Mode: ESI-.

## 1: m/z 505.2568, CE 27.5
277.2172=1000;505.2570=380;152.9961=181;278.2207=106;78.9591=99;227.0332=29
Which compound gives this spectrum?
LPG 18:3, C24H43O9P, [M-H]-; lysophosphatidylglycerol by its class-specific fragments. The chain is known only by its carbons and double bonds.
Fragment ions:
  505.2570: C24H42O9P- (precursor)
  277.2172: C18H29O2-
  152.9961: C3H6O5P-
  78.9591: O3P-

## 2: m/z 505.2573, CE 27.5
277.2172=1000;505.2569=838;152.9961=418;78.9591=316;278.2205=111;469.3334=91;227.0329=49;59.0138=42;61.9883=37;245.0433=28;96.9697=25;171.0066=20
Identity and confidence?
Level 3: LPG 18:3 | C24H43O9P | [M-H]-. The chain is known only by its carbons and double bonds.
Fragment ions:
  505.2569: C24H42O9P- (precursor)
  277.2172: C18H29O2-
  227.0329: C6H12O7P-
  152.9961: C3H6O5P-
  78.9591: O3P-
  59.0138: C2H3O2-

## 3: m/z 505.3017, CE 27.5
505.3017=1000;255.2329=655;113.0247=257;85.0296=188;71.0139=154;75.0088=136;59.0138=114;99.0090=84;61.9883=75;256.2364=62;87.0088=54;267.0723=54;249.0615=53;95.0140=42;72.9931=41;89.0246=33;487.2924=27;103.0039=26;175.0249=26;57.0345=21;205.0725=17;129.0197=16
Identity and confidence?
Ion formula C25H45O10-; adduct and structure open.
Fragment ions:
  505.3017: C25H45O10- (precursor)
  487.2924: C25H43O9- (H2O lost)
  267.0723: C9H15O9-
  255.2329: C16H31O2-
  249.0615: C9H13O8-
  113.0247: C5H5O3-
  99.0090: C4H3O3-
  95.0140: C5H3O2-
  89.0246: C3H5O3-
  87.0088: C3H3O3-
  85.0296: C4H5O2-
  75.0088: C2H3O3-
  72.9931: C2HO3-
  71.0139: C3H3O2-
  59.0138: C2H3O2-

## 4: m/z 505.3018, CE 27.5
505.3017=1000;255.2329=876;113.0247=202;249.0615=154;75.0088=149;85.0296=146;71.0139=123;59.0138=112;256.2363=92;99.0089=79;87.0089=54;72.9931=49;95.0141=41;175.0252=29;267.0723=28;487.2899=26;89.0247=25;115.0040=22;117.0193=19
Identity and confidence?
C25H45O10-; most likely C25H46O10 as [M-H]-. No structure assigned.
Ranked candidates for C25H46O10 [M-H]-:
  CCCCCCCCCCCCCCCC(=O)OCC(O)COC1OC(C(=O)O)C(O)C(O)C1O (in silico) 0.09
  CCCCCCCCCCCCCCCC(=O)OCC(CO)OC1OC(C(=O)O)C(O)C(O)C1O (in silico) 0.05
  none of these 0.86
Fragment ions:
  505.3017: C25H45O10- (precursor)
  255.2329: C16H31O2-
  249.0615: C9H13O8-
  113.0247: C5H5O3-
  99.0089: C4H3O3-
  95.0141: C5H3O2-
  87.0089: C3H3O3-
  85.0296: C4H5O2-
  75.0088: C2H3O3-
  72.9931: C2HO3-
  71.0139: C3H3O2-
  59.0138: C2H3O2-

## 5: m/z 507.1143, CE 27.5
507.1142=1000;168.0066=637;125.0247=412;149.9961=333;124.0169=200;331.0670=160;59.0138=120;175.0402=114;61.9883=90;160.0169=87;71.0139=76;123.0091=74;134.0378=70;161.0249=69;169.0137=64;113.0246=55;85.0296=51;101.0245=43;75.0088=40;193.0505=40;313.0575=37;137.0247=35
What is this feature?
Ion formula C23H23O13-; adduct and structure open.
Fragment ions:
  507.1142: C23H23O13- (precursor)
  331.0670: C13H15O10- (C10H8O3 lost)
  313.0575: C13H13O9- (C10H10O4 lost)
  193.0505: C10H9O4-
  175.0402: C10H7O3-
  169.0137: C7H5O5-
  168.0066: C7H4O5-•
  161.0249: C9H5O3-
  137.0247: C7H5O3-
  134.0378: C8H6O2-•
  125.0247: C6H5O3-
  124.0169: C6H4O3-•
  113.0246: C5H5O3-
  101.0245: C4H5O3-
  85.0296: C4H5O2-
  75.0088: C2H3O3-
  71.0139: C3H3O2-
  59.0138: C2H3O2-

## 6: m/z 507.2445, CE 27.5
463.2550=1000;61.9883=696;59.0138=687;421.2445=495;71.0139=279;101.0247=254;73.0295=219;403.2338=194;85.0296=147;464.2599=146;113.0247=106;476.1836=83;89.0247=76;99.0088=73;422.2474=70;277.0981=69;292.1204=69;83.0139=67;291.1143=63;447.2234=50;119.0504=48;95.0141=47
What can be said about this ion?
Ion formula C23H39O12-; adduct and structure open.
Fragment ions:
  463.2550: C22H39O10- (CO2 lost)
  447.2234: C21H35O10- (C2H4O2 lost)
  421.2445: C20H37O9- (C3H2O3 lost)
  403.2338: C20H35O8- (C3H4O4 lost)
  119.0504: C8H7O-
  113.0247: C5H5O3-
  101.0247: C4H5O3-
  99.0088: C4H3O3-
  95.0141: C5H3O2-
  89.0247: C3H5O3-
  85.0296: C4H5O2-
  83.0139: C4H3O2-
  73.0295: C3H5O2-
  71.0139: C3H3O2-
  59.0138: C2H3O2-

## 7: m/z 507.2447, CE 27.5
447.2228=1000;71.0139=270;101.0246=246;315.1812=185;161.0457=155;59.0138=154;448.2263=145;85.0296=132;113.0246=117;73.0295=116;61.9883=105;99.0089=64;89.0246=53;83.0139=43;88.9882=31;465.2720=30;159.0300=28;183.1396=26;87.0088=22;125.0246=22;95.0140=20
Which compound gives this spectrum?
Ion formula C23H39O12-; adduct and structure open.
Fragment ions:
  447.2228: C21H35O10- (C2H4O2 lost)
  315.1812: C16H27O6- (C7H12O6 lost)
  161.0457: C6H9O5-
  113.0246: C5H5O3-
  101.0246: C4H5O3-
  99.0089: C4H3O3-
  89.0246: C3H5O3-
  85.0296: C4H5O2-
  83.0139: C4H3O2-
  73.0295: C3H5O2-
  71.0139: C3H3O2-
  59.0138: C2H3O2-

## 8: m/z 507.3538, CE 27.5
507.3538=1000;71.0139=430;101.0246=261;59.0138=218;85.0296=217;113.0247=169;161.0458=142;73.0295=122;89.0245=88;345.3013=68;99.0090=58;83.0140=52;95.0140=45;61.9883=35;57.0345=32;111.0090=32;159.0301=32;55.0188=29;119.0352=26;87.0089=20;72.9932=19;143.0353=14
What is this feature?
C26H51O9-; most likely C26H52O9 as [M-H]-. No structure assigned.
Fragment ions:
  507.3538: C26H51O9- (precursor)
  345.3013: C20H41O4- (C6H10O5 lost)
  161.0458: C6H9O5-
  159.0301: C6H7O5-
  119.0352: C4H7O4-
  113.0247: C5H5O3-
  111.0090: C5H3O3-
  101.0246: C4H5O3-
  99.0090: C4H3O3-
  95.0140: C5H3O2-
  89.0245: C3H5O3-
  87.0089: C3H3O3-
  85.0296: C4H5O2-
  83.0140: C4H3O2-
  73.0295: C3H5O2-
  72.9932: C2HO3-
  71.0139: C3H3O2-
  59.0138: C2H3O2-
  57.0345: C3H5O-
  55.0188: C3H3O-

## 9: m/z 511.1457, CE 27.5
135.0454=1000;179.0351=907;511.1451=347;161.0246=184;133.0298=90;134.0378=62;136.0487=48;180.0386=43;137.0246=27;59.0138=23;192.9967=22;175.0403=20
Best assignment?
C23H27O13-; most likely C23H28O13 as [M-H]-. No structure assigned.
Ranked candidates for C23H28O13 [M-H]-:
  COC(=O)C1=CC(O)C(OC2OC(CO)C(O)C(O)C2O)C(OC(=O)C=Cc2ccc(O)c(O)c2)C1 (in silico) 0.11
  none of these 0.89
Fragment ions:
  511.1451: C23H27O13- (precursor)
  179.0351: C9H7O4-
  161.0246: C9H5O3-
  135.0454: C8H7O2-
  133.0298: C8H5O2-

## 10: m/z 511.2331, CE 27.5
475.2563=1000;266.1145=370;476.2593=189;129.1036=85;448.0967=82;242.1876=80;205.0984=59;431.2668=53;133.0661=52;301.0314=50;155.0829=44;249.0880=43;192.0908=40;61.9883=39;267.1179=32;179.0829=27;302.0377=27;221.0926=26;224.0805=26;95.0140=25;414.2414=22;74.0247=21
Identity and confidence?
C24H36ClN4O6-; most likely C24H36N4O6 as [M+Cl]-. No structure assigned. Class: Carboxylic acids and derivatives.
Fragment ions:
  475.2563: C24H35N4O6- (HCl lost)
  431.2668: C23H35N4O4- (CHClO2 lost)
  266.1145: C12H16N3O4-
  249.0880: C12H13N2O4-
  242.1876: C12H24N3O2-
  205.0984: C11H13N2O2-
  192.0908: C7H15ClN3O-
  155.0829: C7H11N2O2-
  133.0661: C9H9O-
  129.1036: C6H13N2O-

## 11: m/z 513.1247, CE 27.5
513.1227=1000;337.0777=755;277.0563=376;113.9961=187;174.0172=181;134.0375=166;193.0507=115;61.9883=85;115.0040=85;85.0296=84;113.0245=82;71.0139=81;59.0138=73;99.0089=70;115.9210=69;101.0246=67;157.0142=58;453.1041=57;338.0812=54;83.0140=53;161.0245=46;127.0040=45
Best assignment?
Ion formula C22H25O14-; adduct and structure open.
Fragment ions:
  513.1227: C22H25O14- (precursor)
  453.1041: C20H21O12- (C2H4O2 lost)
  337.0777: C12H17O11- (C10H8O3 lost)
  277.0563: C10H13O9-
  193.0507: C10H9O4-
  174.0172: C6H6O6-•
  161.0245: C9H5O3-
  157.0142: C6H5O5-
  134.0375: C8H6O2-•
  127.0040: C5H3O4-
  115.0040: C4H3O4-
  113.9961: C4H2O4-•
  113.0245: C5H5O3-
  101.0246: C4H5O3-
  99.0089: C4H3O3-
  85.0296: C4H5O2-
  83.0140: C4H3O2-
  71.0139: C3H3O2-
  59.0138: C2H3O2-

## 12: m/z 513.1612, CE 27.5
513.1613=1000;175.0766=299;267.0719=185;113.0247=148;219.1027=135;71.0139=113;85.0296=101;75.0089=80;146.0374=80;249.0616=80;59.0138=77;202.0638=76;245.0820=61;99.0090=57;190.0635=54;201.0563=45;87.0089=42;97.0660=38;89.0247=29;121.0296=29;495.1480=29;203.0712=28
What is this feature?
Ion formula C23H29O13-; adduct and structure open.
Fragment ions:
  513.1613: C23H29O13- (precursor)
  267.0719: C9H15O9-
  249.0616: C9H13O8-
  245.0820: C14H13O4-
  219.1027: C13H15O3-
  203.0712: C12H11O3-
  202.0638: C12H10O3-•
  201.0563: C12H9O3-
  190.0635: C11H10O3-•
  175.0766: C11H11O2-
  146.0374: C9H6O2-•
  121.0296: C7H5O2-
  113.0247: C5H5O3-
  99.0090: C4H3O3-
  97.0660: C6H9O-
  89.0247: C3H5O3-
  87.0089: C3H3O3-
  85.0296: C4H5O2-
  75.0089: C2H3O3-
  71.0139: C3H3O2-
  59.0138: C2H3O2-

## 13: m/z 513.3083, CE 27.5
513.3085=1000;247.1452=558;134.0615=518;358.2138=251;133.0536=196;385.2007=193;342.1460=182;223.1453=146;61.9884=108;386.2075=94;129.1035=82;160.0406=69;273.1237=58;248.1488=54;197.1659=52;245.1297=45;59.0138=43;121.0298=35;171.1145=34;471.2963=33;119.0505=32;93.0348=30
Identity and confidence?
Ion formula C28H41N4O5-; adduct and structure open.
Fragment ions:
  513.3085: C28H41N4O5- (precursor)
  385.2007: C21H27N3O4-•
  358.2138: C20H28N3O3- (C8H13NO2 lost)
  342.1460: C18H20N3O4- (C10H21NO lost)
  247.1452: C14H19N2O2-
  245.1297: C14H17N2O2-
  223.1453: C12H19N2O2-
  197.1659: C11H21N2O-
  171.1145: C8H15N2O2-
  160.0406: C9H6NO2-
  134.0615: C8H8NO-
  133.0536: C8H7NO-•
  129.1035: C6H13N2O-
  121.0298: C7H5O2-
  119.0505: C8H7O-
  93.0348: C6H5O-
  59.0138: C2H3O2-

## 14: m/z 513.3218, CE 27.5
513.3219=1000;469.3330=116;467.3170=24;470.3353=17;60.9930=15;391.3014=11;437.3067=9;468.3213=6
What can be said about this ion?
Ion formula C31H45O6-; adduct and structure open.
Fragment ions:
  513.3219: C31H45O6- (precursor)
  469.3330: C30H45O4- (CO2 lost)
  467.3170: C30H43O4- (CH2O2 lost)
  437.3067: C29H41O3- (C2H4O3 lost)
  391.3014: C28H39O- (C3H6O5 lost)
  60.9930: CHO3-

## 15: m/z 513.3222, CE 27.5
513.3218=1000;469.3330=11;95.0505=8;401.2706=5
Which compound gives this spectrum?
Ion formula C31H45O6-; adduct and structure open.
Fragment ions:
  513.3218: C31H45O6- (precursor)
  469.3330: C30H45O4- (CO2 lost)
  401.2706: C25H37O4- (C6H8O2 lost)
  95.0505: C6H7O-

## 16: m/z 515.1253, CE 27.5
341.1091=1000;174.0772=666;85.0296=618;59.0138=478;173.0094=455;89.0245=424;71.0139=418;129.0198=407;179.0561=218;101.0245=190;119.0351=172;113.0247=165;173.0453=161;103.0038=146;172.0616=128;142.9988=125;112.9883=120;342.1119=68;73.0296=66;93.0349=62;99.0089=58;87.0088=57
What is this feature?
Ion formula C18H27O17-; adduct and structure open.
Fragment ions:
  341.1091: C12H21O11- (C6H6O6 lost)
  179.0561: C6H11O6-
  173.0453: C7H9O5-
  173.0094: C6H5O6-
  142.9988: C5H3O5-
  129.0198: C5H5O4-
  119.0351: C4H7O4-
  113.0247: C5H5O3-
  112.9883: C4HO4-
  103.0038: C3H3O4-
  101.0245: C4H5O3-
  99.0089: C4H3O3-
  93.0349: C6H5O-
  89.0245: C3H5O3-
  87.0088: C3H3O3-
  85.0296: C4H5O2-
  73.0296: C3H5O2-
  71.0139: C3H3O2-
  59.0138: C2H3O2-

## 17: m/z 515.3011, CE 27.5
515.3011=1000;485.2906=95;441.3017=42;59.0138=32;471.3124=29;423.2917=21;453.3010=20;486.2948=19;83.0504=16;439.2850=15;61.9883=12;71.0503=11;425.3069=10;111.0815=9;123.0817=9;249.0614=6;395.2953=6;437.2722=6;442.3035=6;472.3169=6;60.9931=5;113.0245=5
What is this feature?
Ion formula C30H43O7-; adduct and structure open.
Fragment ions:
  515.3011: C30H43O7- (precursor)
  485.2906: C29H41O6- (CH2O lost)
  471.3124: C29H43O5- (CO2 lost)
  453.3010: C29H41O4- (CH2O3 lost)
  441.3017: C28H41O4- (C2H2O3 lost)
  439.2850: C28H39O4- (C2H4O3 lost)
  425.3069: C28H41O3- (C2H2O4 lost)
  423.2917: C28H39O3- (C2H4O4 lost)
  395.2953: C27H39O2- (C3H4O5 lost)
  123.0817: C8H11O-
  113.0245: C5H5O3-
  111.0815: C7H11O-
  83.0504: C5H7O-
  71.0503: C4H7O-
  60.9931: CHO3-
  59.0138: C2H3O2-

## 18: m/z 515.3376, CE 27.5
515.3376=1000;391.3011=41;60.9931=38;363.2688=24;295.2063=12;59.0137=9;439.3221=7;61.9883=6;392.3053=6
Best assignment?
Ion formula C31H47O6-; adduct and structure open.
Fragment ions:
  515.3376: C31H47O6- (precursor)
  439.3221: C29H43O3- (C2H4O3 lost)
  391.3011: C28H39O- (C3H8O5 lost)
  363.2688: C26H35O- (C5H12O5 lost)
  295.2063: C21H27O-
  60.9931: CHO3-
  59.0137: C2H3O2-

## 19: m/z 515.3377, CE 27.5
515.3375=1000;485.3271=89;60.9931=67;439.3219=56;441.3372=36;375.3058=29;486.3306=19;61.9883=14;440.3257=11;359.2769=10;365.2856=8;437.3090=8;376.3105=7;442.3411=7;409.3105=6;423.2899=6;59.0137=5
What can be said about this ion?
Ion formula C31H47O6-; adduct and structure open.
Fragment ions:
  515.3375: C31H47O6- (precursor)
  485.3271: C30H45O5- (CH2O lost)
  441.3372: C29H45O3- (C2H2O3 lost)
  439.3219: C29H43O3- (C2H4O3 lost)
  423.2899: C28H39O3- (C3H8O3 lost)
  409.3105: C28H41O2- (C3H6O4 lost)
  375.3058: C28H39- (C3H8O6 lost)
  365.2856: C26H37O- (C5H10O5 lost)
  60.9931: CHO3-
  59.0137: C2H3O2-

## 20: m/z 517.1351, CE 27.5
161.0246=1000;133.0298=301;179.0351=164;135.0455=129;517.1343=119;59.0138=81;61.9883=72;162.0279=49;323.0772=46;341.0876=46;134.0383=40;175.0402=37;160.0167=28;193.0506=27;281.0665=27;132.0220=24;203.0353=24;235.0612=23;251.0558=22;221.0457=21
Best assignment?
C25H25O12-; most likely C25H26O12 as [M-H]-. No structure assigned.
Fragment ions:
  517.1343: C25H25O12- (precursor)
  341.0876: C15H17O9- (C10H8O3 lost)
  323.0772: C15H15O8- (C10H10O4 lost)
  179.0351: C9H7O4-
  161.0246: C9H5O3-
  135.0455: C8H7O2-
  133.0298: C8H5O2-
  59.0138: C2H3O2-

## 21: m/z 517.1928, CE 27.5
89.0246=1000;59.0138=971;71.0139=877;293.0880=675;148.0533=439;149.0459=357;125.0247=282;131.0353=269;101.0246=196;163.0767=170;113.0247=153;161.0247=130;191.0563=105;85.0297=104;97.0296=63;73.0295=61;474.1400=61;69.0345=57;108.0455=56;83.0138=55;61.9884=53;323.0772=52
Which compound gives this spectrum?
C23H33O13-; most likely C22H32O11 as [M+HCOO]-. No structure assigned.
Fragment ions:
  323.0772: C15H15O8- (C8H18O5 lost)
  293.0880: C11H17O9-
  191.0563: C7H11O6-
  163.0767: C10H11O2-
  161.0247: C9H5O3-
  149.0459: C5H9O5-
  148.0533: C9H8O2-•
  131.0353: C5H7O4-
  125.0247: C6H5O3-
  113.0247: C5H5O3-
  101.0246: C4H5O3-
  97.0296: C5H5O2-
  89.0246: C3H5O3-
  85.0297: C4H5O2-
  83.0138: C4H3O2-
  73.0295: C3H5O2-
  71.0139: C3H3O2-
  69.0345: C4H5O-
  59.0138: C2H3O2-

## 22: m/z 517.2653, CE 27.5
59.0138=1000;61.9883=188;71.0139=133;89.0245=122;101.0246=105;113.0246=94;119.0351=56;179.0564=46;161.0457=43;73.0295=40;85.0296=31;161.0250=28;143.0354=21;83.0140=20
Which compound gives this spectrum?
Ion formula C25H41O11-; adduct and structure open.
Fragment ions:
  179.0564: C6H11O6-
  161.0457: C6H9O5-
  119.0351: C4H7O4-
  113.0246: C5H5O3-
  101.0246: C4H5O3-
  89.0245: C3H5O3-
  73.0295: C3H5O2-
  71.0139: C3H3O2-
  59.0138: C2H3O2-

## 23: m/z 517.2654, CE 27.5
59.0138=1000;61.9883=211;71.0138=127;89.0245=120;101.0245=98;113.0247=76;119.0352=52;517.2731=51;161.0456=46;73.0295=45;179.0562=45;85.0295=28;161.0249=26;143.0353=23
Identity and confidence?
Ion formula C25H41O11-; adduct and structure open.
Fragment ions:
  179.0562: C6H11O6-
  161.0456: C6H9O5-
  119.0352: C4H7O4-
  113.0247: C5H5O3-
  101.0245: C4H5O3-
  89.0245: C3H5O3-
  73.0295: C3H5O2-
  71.0138: C3H3O2-
  59.0138: C2H3O2-

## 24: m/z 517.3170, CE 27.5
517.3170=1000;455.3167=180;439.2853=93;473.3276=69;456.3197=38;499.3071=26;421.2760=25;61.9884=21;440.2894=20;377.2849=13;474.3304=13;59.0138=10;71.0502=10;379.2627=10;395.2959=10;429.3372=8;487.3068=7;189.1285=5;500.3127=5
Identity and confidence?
Ion formula C30H45O7-; adduct and structure open.
Fragment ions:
  517.3170: C30H45O7- (precursor)
  499.3071: C30H43O6- (H2O lost)
  473.3276: C29H45O5- (CO2 lost)
  455.3167: C29H43O4- (CH2O3 lost)
  439.2853: C28H39O4- (C2H6O3 lost)
  429.3372: C28H45O3- (C2O4 lost)
  421.2760: C28H37O3- (C2H8O4 lost)
  395.2959: C27H39O2- (C3H6O5 lost)
  377.2849: C27H37O- (C3H8O6 lost)
  71.0502: C4H7O-
  59.0138: C2H3O2-

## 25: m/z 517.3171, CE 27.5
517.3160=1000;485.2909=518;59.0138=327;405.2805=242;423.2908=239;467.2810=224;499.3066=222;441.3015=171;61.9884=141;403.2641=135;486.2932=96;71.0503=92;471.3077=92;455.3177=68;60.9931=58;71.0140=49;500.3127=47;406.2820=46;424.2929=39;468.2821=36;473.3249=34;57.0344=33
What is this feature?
Ion formula C30H45O7-; adduct and structure open.
Fragment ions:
  517.3160: C30H45O7- (precursor)
  499.3066: C30H43O6- (H2O lost)
  485.2909: C29H41O6- (CH4O lost)
  467.2810: C29H39O5- (CH6O2 lost)
  455.3177: C29H43O4- (CH2O3 lost)
  441.3015: C28H41O4- (C2H4O3 lost)
  423.2908: C28H39O3- (C2H6O4 lost)
  405.2805: C28H37O2- (C2H8O5 lost)
  403.2641: C28H35O2- (C2H10O5 lost)
  71.0503: C4H7O-
  71.0140: C3H3O2-
  60.9931: CHO3-
  59.0138: C2H3O2-
  57.0344: C3H5O-

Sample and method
Source given for the study: Ziziphus jujuba
MS platform: Q Exactive
Data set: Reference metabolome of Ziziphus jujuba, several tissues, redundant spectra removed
